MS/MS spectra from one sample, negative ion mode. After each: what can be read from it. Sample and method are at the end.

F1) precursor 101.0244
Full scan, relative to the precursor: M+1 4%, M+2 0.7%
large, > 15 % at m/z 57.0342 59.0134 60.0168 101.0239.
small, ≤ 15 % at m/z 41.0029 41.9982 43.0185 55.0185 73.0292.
Composition C4H5O3-; not identified further. (p = 1.00). Retention 184 s. Collision energy 35.
Peak assignments: m/z 41.0029 C2HO- loss of C2H4O2 | m/z 55.0185 C3H3O- loss of CH2O2 | m/z 57.0342 C3H5O- loss of CO2 | m/z 59.0134 C2H3O2- loss of C2H2O | m/z 73.0292 C3H5O2- loss of CO | m/z 101.0239 C4H5O3- (precursor)

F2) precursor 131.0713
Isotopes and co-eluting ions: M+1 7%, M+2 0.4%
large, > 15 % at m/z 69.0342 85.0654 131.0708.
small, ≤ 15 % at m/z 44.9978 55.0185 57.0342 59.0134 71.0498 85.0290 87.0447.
Composition C6H11O3-; not identified further. (p = 1.00). Retention 185 s. Collision energy 35.
Peak assignments: m/z 44.9978 CHO2- loss of C5H10O | m/z 55.0185 C3H3O- loss of C3H8O2 | m/z 57.0342 C3H5O- loss of C3H6O2 | m/z 69.0342 C4H5O- loss of C2H6O2 | m/z 71.0498 C4H7O- loss of C2H4O2 | m/z 85.0290 C4H5O2- loss of C2H6O | m/z 85.0654 C5H9O- loss of CH2O2 | m/z 87.0447 C4H7O2- loss of C2H4O | m/z 131.0708 C6H11O3- (precursor)

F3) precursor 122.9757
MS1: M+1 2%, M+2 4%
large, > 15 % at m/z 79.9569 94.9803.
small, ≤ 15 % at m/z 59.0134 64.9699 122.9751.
Likely formula C2H4O4S ([M-H]-, ion C2H3O4S-). Class: Organic sulfonic acids and derivatives. (p = 1.00). Retention 186 s. Collision energy 35.
Chance of each structure for C2H4O4S [M-H]-: Sulfoacetaldehyde, O=CCS(=O)(=O)O (0.48) | oxirane-2-sulfonic acid, O=S(=O)(O)C1CO1 (0.04) | none of these (0.48)
Peak assignments: m/z 94.9803 CH3O3S- loss of CO | m/z 122.9751 C2H3O4S- (precursor)

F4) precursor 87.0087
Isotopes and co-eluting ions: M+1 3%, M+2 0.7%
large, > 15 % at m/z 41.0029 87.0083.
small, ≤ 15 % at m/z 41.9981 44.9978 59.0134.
Composition C3H3O3-; not identified further. May be an in-source fragment. (p = 1.00). Retention 186 s. Collision energy 35.
Peak assignments: m/z 41.0029 C2HO- loss of CH2O2 | m/z 44.9978 CHO2- loss of C2H2O | m/z 59.0134 C2H3O2- loss of CO | m/z 87.0083 C3H3O3- (precursor)

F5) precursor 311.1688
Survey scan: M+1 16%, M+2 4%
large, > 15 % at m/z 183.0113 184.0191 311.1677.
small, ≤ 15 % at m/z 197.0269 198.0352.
Likely formula C17H28O3S ([M-H]-, ion C17H27O3S-). (p = 0.99). Retention 186 s. Collision energy 35.
Chance of each structure for C17H28O3S [M-H]-: 4-undecan-3-ylbenzenesulfonic acid, CCCCCCCCC(CC)c1ccc(S(=O)(=O)O)cc1 (0.13) | 4-undecan-6-ylbenzenesulfonic acid, CCCCCC(CCCCC)c1ccc(S(=O)(=O)O)cc1 (0.11) | C11-LAS, CCCCCCC(CCCC)c1ccc(S(=O)(=O)O)cc1 (0.07) | 4-undecan-2-ylbenzenesulfonic acid, CCCCCCCCCC(C)c1ccc(S(=O)(=O)O)cc1 (0.07) | none of these (0.62)
Peak assignments: m/z 183.0113 C8H7O3S- | m/z 184.0191 C8H8O3S-• | m/z 311.1677 C17H27O3S- (precursor)

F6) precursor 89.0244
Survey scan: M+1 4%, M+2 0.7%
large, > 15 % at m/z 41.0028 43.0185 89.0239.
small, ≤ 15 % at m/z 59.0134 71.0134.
Composition C3H5O3-; not identified further. (p = 1.00). Retention 187 s. Collision energy 35.
Peak assignments: m/z 41.0028 C2HO- loss of CH4O2 | m/z 43.0185 C2H3O- loss of CH2O2 | m/z 89.0239 C3H5O3- (precursor)

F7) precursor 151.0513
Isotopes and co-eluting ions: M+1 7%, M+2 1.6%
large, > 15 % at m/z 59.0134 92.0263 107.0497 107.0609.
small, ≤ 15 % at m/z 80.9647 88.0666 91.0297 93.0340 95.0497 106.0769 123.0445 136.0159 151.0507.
Likely formula C7H8N2O2 ([M-H]-, ion C7H7N2O2-). (p = 0.96). Retention 187 s. Collision energy 35.
Peak assignments: m/z 59.0134 C2H3O2- loss of C5H4N2 | m/z 91.0297 C5H3N2- loss of C2H4O2 | m/z 92.0263 C6H4O-• | m/z 93.0340 C6H5O- loss of CH2N2O | m/z 95.0497 C6H7O- loss of CN2O | m/z 107.0609 C6H7N2- loss of CO2 | m/z 151.0507 C7H7N2O2- (precursor)

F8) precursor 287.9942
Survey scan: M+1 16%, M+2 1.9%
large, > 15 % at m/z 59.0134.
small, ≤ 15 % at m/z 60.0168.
No annotation. Retention 188 s. Collision energy 35.

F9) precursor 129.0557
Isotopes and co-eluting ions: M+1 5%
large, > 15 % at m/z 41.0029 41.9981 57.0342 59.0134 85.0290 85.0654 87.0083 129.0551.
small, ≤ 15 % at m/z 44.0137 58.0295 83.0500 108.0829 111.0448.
Composition C6H9O3-; not identified further. (p = 1.00). Retention 188 s. Collision energy 35.
Peak assignments: m/z 41.0029 C2HO- loss of C4H8O2 | m/z 57.0342 C3H5O- loss of C3H4O2 | m/z 59.0134 C2H3O2- loss of C4H6O | m/z 83.0500 C5H7O- loss of CH2O2 | m/z 85.0290 C4H5O2- loss of C2H4O | m/z 85.0654 C5H9O- loss of CO2 | m/z 87.0083 C3H3O3- loss of C3H6 | m/z 111.0448 C6H7O2- loss of H2O | m/z 129.0551 C6H9O3- (precursor)

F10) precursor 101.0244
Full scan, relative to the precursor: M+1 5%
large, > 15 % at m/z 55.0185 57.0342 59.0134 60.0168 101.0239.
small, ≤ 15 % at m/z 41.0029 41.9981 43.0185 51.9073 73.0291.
Composition C4H5O3-; not identified further. (p = 1.00). Retention 189 s. Collision energy 35.
Peak assignments: m/z 41.0029 C2HO- loss of C2H4O2 | m/z 43.0185 C2H3O- loss of C2H2O2 | m/z 55.0185 C3H3O- loss of CH2O2 | m/z 57.0342 C3H5O- loss of CO2 | m/z 59.0134 C2H3O2- loss of C2H2O | m/z 73.0291 C3H5O2- loss of CO | m/z 101.0239 C4H5O3- (precursor)

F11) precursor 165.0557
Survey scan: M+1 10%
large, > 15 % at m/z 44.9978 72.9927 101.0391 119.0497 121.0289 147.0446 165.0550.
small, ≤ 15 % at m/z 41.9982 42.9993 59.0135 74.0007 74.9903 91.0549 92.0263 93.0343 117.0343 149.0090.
Tentative: 3-phenyllactic acid (C9H10O3, [M-H]-), O=C(O)C(O)Cc1ccccc1, or a close isomer. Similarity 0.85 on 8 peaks. Retention 189 s. Collision energy 35.
Peak assignments: m/z 44.9978 CHO2- | m/z 72.9927 C2HO3- loss of C7H8 | m/z 91.0549 C7H7- loss of C2H2O3 | m/z 101.0391 C8H5- loss of CH2O2 + H2O | m/z 117.0343 C8H5O- loss of CH4O2 | m/z 119.0497 C8H7O- loss of CH2O2 | m/z 147.0446 C9H7O2- loss of H2O | m/z 165.0550 C9H9O3- (precursor)

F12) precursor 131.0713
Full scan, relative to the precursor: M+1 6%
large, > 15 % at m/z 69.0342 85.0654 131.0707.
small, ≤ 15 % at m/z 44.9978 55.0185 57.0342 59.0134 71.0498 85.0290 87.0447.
Composition C6H11O3-; not identified further. (p = 1.00). Retention 190 s. Collision energy 35.
Peak assignments: m/z 44.9978 CHO2- loss of C5H10O | m/z 55.0185 C3H3O- loss of C3H8O2 | m/z 57.0342 C3H5O- loss of C3H6O2 | m/z 69.0342 C4H5O- loss of C2H6O2 | m/z 71.0498 C4H7O- loss of C2H4O2 | m/z 85.0290 C4H5O2- loss of C2H6O | m/z 85.0654 C5H9O- loss of CH2O2 | m/z 87.0447 C4H7O2- loss of C2H4O | m/z 131.0707 C6H11O3- (precursor)

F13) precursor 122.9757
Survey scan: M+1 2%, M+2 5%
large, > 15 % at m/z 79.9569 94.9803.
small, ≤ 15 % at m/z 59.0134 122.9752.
Likely formula C2H4O4S ([M-H]-, ion C2H3O4S-). Class: Organic sulfonic acids and derivatives. (p = 1.00). Retention 190 s. Collision energy 35.
Chance of each structure for C2H4O4S [M-H]-: Sulfoacetaldehyde, O=CCS(=O)(=O)O (0.48) | oxirane-2-sulfonic acid, O=S(=O)(O)C1CO1 (0.04) | none of these (0.48)
Peak assignments: m/z 94.9803 CH3O3S- loss of CO | m/z 122.9752 C2H3O4S- (precursor)

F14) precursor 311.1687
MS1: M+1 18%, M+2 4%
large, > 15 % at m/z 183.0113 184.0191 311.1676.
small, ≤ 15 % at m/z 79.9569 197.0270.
Likely formula C17H28O3S ([M-H]-, ion C17H27O3S-). (p = 0.99). Retention 191 s. Collision energy 35.
Chance of each structure for C17H28O3S [M-H]-: 4-undecan-3-ylbenzenesulfonic acid, CCCCCCCCC(CC)c1ccc(S(=O)(=O)O)cc1 (0.13) | 4-undecan-6-ylbenzenesulfonic acid, CCCCCC(CCCCC)c1ccc(S(=O)(=O)O)cc1 (0.11) | C11-LAS, CCCCCCC(CCCC)c1ccc(S(=O)(=O)O)cc1 (0.07) | 4-undecan-2-ylbenzenesulfonic acid, CCCCCCCCCC(C)c1ccc(S(=O)(=O)O)cc1 (0.07) | none of these (0.62)
Peak assignments: m/z 183.0113 C8H7O3S- | m/z 184.0191 C8H8O3S-• | m/z 197.0270 C9H9O3S- | m/z 311.1676 C17H27O3S- (precursor)

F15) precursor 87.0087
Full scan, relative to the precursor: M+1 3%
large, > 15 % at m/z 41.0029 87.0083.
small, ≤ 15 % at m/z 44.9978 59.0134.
Composition C3H3O3-; not identified further. (p = 1.00). Retention 191 s. Collision energy 35.
Peak assignments: m/z 41.0029 C2HO- loss of CH2O2 | m/z 59.0134 C2H3O2- loss of CO | m/z 87.0083 C3H3O3- (precursor)

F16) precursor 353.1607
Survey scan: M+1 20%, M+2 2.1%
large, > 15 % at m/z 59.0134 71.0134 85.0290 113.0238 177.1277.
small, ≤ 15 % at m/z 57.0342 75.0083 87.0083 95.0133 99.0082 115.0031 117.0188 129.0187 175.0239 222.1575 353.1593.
Likely formula C18H26O7 ([M-H]-, ion C18H25O7-). (p = 0.98). Retention 191 s. Collision energy 35.
Chance of each structure for C18H26O7 [M-H]-: Propofol .beta.-Glucuronide, CC(C)c1cccc(C(C)C)c1OC1OC(C(=O)O)C(O)C(O)C1O (0.50) | CCCCCCc1ccc(OC2OC(C(=O)O)C(O)C(O)C2O)cc1 (in silico) (0.03) | none of these (0.47)
Peak assignments: m/z 59.0134 C2H3O2- | m/z 71.0134 C3H3O2- | m/z 75.0083 C2H3O3- | m/z 85.0290 C4H5O2- | m/z 87.0083 C3H3O3- | m/z 95.0133 C5H3O2- | m/z 99.0082 C4H3O3- | m/z 113.0238 C5H5O3- | m/z 117.0188 C4H5O4- | m/z 129.0187 C5H5O4- | m/z 175.0239 C6H7O6- | m/z 177.1277 C12H17O- | m/z 353.1593 C18H25O7- (precursor)

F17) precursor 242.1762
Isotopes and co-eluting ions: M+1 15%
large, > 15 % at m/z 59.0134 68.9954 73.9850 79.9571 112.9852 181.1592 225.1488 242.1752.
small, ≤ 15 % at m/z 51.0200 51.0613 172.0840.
Likely formula C13H25NO3 ([M-H]-, ion C13H24NO3-). (p = 0.94). Retention 192 s. Collision energy 35.
Chance of each structure for C13H25NO3 [M-H]-: 13-amino-13-oxotridecanoic acid, NC(=O)CCCCCCCCCCCC(=O)O (in silico) (0.18) | none of these (0.82)
Peak assignments: m/z 59.0134 C2H3O2- | m/z 181.1592 C12H21O- loss of CH3NO2 | m/z 225.1488 C13H21O3- loss of NH3 | m/z 242.1752 C13H24NO3- (precursor)

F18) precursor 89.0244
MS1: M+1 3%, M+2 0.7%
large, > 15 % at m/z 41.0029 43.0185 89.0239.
Composition C3H5O3-; not identified further. (p = 1.00). Retention 192 s. Collision energy 35.
Peak assignments: m/z 41.0029 C2HO- loss of CH4O2 | m/z 43.0185 C2H3O- loss of CH2O2 | m/z 89.0239 C3H5O3- (precursor)

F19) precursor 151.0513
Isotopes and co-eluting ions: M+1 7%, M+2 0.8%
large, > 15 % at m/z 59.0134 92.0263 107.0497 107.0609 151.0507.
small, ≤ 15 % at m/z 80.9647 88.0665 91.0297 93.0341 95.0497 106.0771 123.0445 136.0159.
Likely formula C7H8N2O2 ([M-H]-, ion C7H7N2O2-). (p = 0.96). Retention 193 s. Collision energy 35.
Peak assignments: m/z 59.0134 C2H3O2- loss of C5H4N2 | m/z 91.0297 C5H3N2- loss of C2H4O2 | m/z 92.0263 C6H4O-• | m/z 93.0341 C6H5O- loss of CH2N2O | m/z 95.0497 C6H7O- loss of CN2O | m/z 107.0609 C6H7N2- loss of CO2 | m/z 151.0507 C7H7N2O2- (precursor)

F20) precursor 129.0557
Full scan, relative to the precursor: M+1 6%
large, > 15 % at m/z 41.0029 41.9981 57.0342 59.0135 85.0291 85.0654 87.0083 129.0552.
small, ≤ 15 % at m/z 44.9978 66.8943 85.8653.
Composition C6H9O3-; not identified further. (p = 1.00). Retention 193 s. Collision energy 35.
Peak assignments: m/z 41.0029 C2HO- loss of C4H8O2 | m/z 44.9978 CHO2- loss of C5H8O | m/z 57.0342 C3H5O- loss of C3H4O2 | m/z 59.0135 C2H3O2- loss of C4H6O | m/z 85.0291 C4H5O2- loss of C2H4O | m/z 85.0654 C5H9O- loss of CO2 | m/z 87.0083 C3H3O3- loss of C3H6 | m/z 129.0552 C6H9O3- (precursor)

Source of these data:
Organism or sample type: Homo sapiens
MS platform: Thermo Orbitrap Fusion Lumos Tribrid
Treatment: CD19 CAR T cell therapy
Clinical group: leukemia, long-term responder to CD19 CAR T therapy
Time: day 28 after CAR T infusion
Material: bone marrow serum
Method: HILIC negative
Sample: outcome: Long-term responders
Data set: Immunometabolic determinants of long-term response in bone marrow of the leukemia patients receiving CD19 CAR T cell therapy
